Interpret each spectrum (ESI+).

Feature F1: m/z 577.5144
95.085,1.00 [C7H11+] 577.514,0.94 [C37H69O4+ (precursor)] 109.100,0.69 [C8H13+] 465.251,0.43 97.101,0.42 [C7H13+] 121.100,0.34 [C9H13+] 123.116,0.33 [C9H15+] 135.116,0.31 [C10H15+] 265.251,0.24 [C18H33O+] 111.116,0.21 [C8H15+] 149.131,0.17 [C11H17+] 239.235,0.14 [C16H31O+] 137.131,0.14 [C10H17+] 107.085,0.12 [C8H11+] 247.240,0.11 [C18H31+] 93.069,0.10 [C7H9+] 151.147,0.09 [C11H19+] 163.147,0.08 [C12H19+]
-> Likely formula C37H70O5 ([M+H-H2O]+, ion C37H69O4+). Likely class: Glycerolipids. It comes off at 2059 s.

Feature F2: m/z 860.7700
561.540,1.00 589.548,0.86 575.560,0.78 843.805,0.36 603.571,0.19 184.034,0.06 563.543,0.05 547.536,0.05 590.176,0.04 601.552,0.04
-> No annotation. It comes off at 4010 s.

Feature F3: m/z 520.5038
264.267,1.00 [C18H34N+] 282.277,0.19 [C18H36NO+] 252.267,0.13 [C17H34N+] 288.287,0.07 [C17H38NO2+] 233.152,0.05 263.254,0.05 262.251,0.04
-> Lipid: Cer 18:1;O2/16:0 (C34H67NO3, [M+H-H2O]+). It comes off at 2336 s.

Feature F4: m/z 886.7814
587.499,1.00 [C38H67O4+] 184.072,0.81 589.515,0.55 [C38H69O4+] 601.515,0.47 [C39H69O4+] 95.085,0.45 [C7H11+] 577.516,0.35 [C37H69O4+] 109.100,0.31 [C8H13+] 121.100,0.29 [C9H13+] 283.017,0.28 265.251,0.28 [C18H33O+] 135.116,0.27 [C10H15+] 149.131,0.20 [C11H17+] 123.116,0.19 [C9H15+] 339.287,0.19 [C21H39O3+] 97.100,0.14 [C7H13+] 185.076,0.14 137.132,0.12 [C10H17+] 313.273,0.12 [C19H37O3+]
-> Lipid: TG 53:4 (C56H100O6, [M+NH4]+). It comes off at 4029 s.

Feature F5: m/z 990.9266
691.675,1.00 689.664,0.97 605.542,0.89 [C39H73O4+] 717.682,0.64 577.541,0.54 663.646,0.24 973.963,0.16 579.550,0.08 661.697,0.06 633.661,0.05 607.669,0.04 [C42H87O+]
-> Composition C63H124NO6+; not identified further. Likely class: Glycerolipids. It comes off at 4505 s.

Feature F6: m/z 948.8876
618.630,1.00 666.695,0.77 [C48H90+•] 617.699,0.70 931.865,0.62 [C60H115O6+ loss of NH3] 603.667,0.46 930.857,0.46 [C60H114O6+•] 665.701,0.43 652.673,0.23 638.823,0.17 653.603,0.17 [C41H81O5+] 649.740,0.16 667.780,0.14 694.783,0.13 647.666,0.12 [C44H87O2+] 651.531,0.12 314.273,0.10 680.712,0.09 577.587,0.09 [C39H77O2+]
-> Composition C60H118NO6+; not identified further. It comes off at 4233 s.

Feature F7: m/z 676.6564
658.646,1.00 [C44H84NO2+ loss of H2O] 646.677,0.22 292.236,0.07 384.349,0.05 659.456,0.04 310.256,0.03
-> [M+H]+ of Cer 44:2;O2, C44H85NO3. It comes off at 3600 s.

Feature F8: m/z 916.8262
617.550,1.00 [C40H73O4+] 603.531,0.56 [C39H71O4+] 899.813,0.31 589.541,0.11 [C38H71NO3+•] 631.574,0.09 618.163,0.05 634.524,0.05
-> [M+NH4]+ of TG 55:3, C58H106O6 (rule-based lipid annotation). It comes off at 4166 s.

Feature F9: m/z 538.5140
264.266,1.00 [C18H34N+] 301.056,0.46 538.515,0.44 [C34H68NO3+ (precursor)] 299.059,0.41 149.044,0.35 283.046,0.29 284.292,0.26 [C18H38NO+] 281.049,0.24 346.972,0.19 300.059,0.18 266.282,0.18 [C18H36N+] 282.277,0.15 [C18H36NO+] 167.054,0.13 417.032,0.13 521.915,0.09 282.049,0.09 522.907,0.09 95.085,0.09 [C7H11+]
-> Level 3: Cer 18:1;O2/16:0 | C34H67NO3 | [M+H]+. Double-bond positions are not determined. It comes off at 2652 s.

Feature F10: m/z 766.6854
521.454,1.00 [C33H61O4+] 495.445,0.66 549.509,0.56 467.410,0.50 493.428,0.34 625.531,0.26 577.536,0.22 749.659,0.15 [C47H89O6+ loss of NH3] 184.000,0.06 523.502,0.05 [C34H67O3+] 707.457,0.05 522.072,0.04
-> Composition C47H92NO6+; not identified further. Likely class: Glycerolipids. It comes off at 3865 s.

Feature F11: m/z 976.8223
631.563,1.00 [C41H75O4+] 959.853,0.48 649.605,0.12 [C42H81O4+] 677.627,0.11 655.556,0.10 675.512,0.08 629.690,0.06 [C45H89+] 311.187,0.04 653.581,0.03 941.794,0.03 293.213,0.03
-> Likely formula C63H106O6 ([M+NH4]+, ion C63H110NO6+). Likely class: Glycerolipids. It comes off at 4100 s.

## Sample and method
Species: Homo sapiens
MS platform: LTQ Orbitrap Velos
Preparation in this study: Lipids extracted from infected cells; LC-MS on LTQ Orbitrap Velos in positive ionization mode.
Material: cells
Treatment: mock infection
Dose: MOI 5
Method: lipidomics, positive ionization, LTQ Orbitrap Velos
Time: 72 h post-infection
Strain: 2B4
Project: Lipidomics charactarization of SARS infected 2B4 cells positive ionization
